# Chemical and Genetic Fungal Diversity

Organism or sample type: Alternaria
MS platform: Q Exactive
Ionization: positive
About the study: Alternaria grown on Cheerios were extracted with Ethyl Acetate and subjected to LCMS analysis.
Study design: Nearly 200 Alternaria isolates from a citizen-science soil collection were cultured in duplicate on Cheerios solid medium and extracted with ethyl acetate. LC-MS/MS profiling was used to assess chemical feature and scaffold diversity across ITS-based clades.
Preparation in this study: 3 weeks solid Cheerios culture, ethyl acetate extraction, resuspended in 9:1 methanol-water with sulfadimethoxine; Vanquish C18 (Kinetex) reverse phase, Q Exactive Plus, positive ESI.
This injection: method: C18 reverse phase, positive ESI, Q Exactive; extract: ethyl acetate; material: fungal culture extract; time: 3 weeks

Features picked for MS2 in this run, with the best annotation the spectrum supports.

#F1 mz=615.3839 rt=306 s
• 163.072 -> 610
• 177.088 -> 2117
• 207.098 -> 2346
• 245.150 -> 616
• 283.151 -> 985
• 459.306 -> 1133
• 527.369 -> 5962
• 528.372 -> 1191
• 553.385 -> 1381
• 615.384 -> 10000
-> Unassigned.

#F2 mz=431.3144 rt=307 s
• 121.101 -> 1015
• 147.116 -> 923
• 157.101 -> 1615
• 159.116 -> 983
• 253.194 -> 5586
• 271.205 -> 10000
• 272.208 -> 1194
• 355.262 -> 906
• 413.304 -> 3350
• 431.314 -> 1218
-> Composition C27H43O4+; not identified further. Class: Steroids and steroid derivatives. (p = 1.00).
Annotated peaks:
- m/z 121.101 C9H13+
- m/z 147.116 C11H15+
- m/z 157.101 C12H13+
- m/z 159.116 C12H15+
- m/z 253.194 C19H25+ (C8H18O4 lost)
- m/z 271.205 C19H27O+ (C8H16O3 lost)
- m/z 355.262 C24H35O2+ (C3H8O2 lost)
- m/z 413.304 C27H41O3+ (H2O lost)
- m/z 431.314 C27H43O4+ (precursor)

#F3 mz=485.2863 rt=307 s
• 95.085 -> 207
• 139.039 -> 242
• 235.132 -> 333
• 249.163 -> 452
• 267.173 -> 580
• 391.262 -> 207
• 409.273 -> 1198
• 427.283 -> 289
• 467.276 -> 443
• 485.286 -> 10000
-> Likely formula C27H42O6 ([M+Na]+, ion C27H42NaO6+). (p = 0.96).
Annotated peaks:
- m/z 95.085 C7H11+
- m/z 139.039 C7H7O3+
- m/z 235.132 C14H19O3+
- m/z 249.163 C19H21+
- m/z 267.173 C19H23O+
- m/z 391.262 C27H35O2+ (H7NaO4 lost)
- m/z 409.273 C27H37O3+ (H5NaO3 lost)
- m/z 427.283 C27H39O4+ (H3NaO2 lost)
- m/z 467.276 C27H40NaO5+ (H2O lost)
- m/z 485.286 C27H42NaO6+ (precursor)

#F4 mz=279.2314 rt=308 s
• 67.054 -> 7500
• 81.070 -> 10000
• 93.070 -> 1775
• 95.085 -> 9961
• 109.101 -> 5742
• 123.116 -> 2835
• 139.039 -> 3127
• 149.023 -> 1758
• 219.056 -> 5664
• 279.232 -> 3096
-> Composition C18H31O2+; not identified further. (p = 1.00).
Annotated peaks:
- m/z 67.054 C5H7+
- m/z 81.070 C6H9+ (C12H22O2 lost)
- m/z 93.070 C7H9+ (C11H22O2 lost)
- m/z 95.085 C7H11+ (C11H20O2 lost)
- m/z 109.101 C8H13+ (C10H18O2 lost)
- m/z 123.116 C9H15+ (C9H16O2 lost)
- m/z 279.232 C18H31O2+ (precursor)

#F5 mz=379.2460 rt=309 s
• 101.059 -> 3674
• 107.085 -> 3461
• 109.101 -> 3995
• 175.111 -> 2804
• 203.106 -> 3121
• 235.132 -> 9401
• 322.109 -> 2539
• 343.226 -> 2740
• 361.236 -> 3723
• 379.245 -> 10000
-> Tentative composition C22H35O5+. (p = 0.89).
Annotated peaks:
- m/z 101.059 C5H9O2+
- m/z 107.085 C8H11+
- m/z 109.101 C8H13+
- m/z 175.111 C12H15O+
- m/z 203.106 C13H15O2+ (C9H20O3 lost)
- m/z 235.132 C14H19O3+ (C8H16O2 lost)
- m/z 343.226 C22H31O3+ (2 H2O lost)
- m/z 361.236 C22H33O4+ (H2O lost)
- m/z 379.245 C22H35O5+ (precursor)
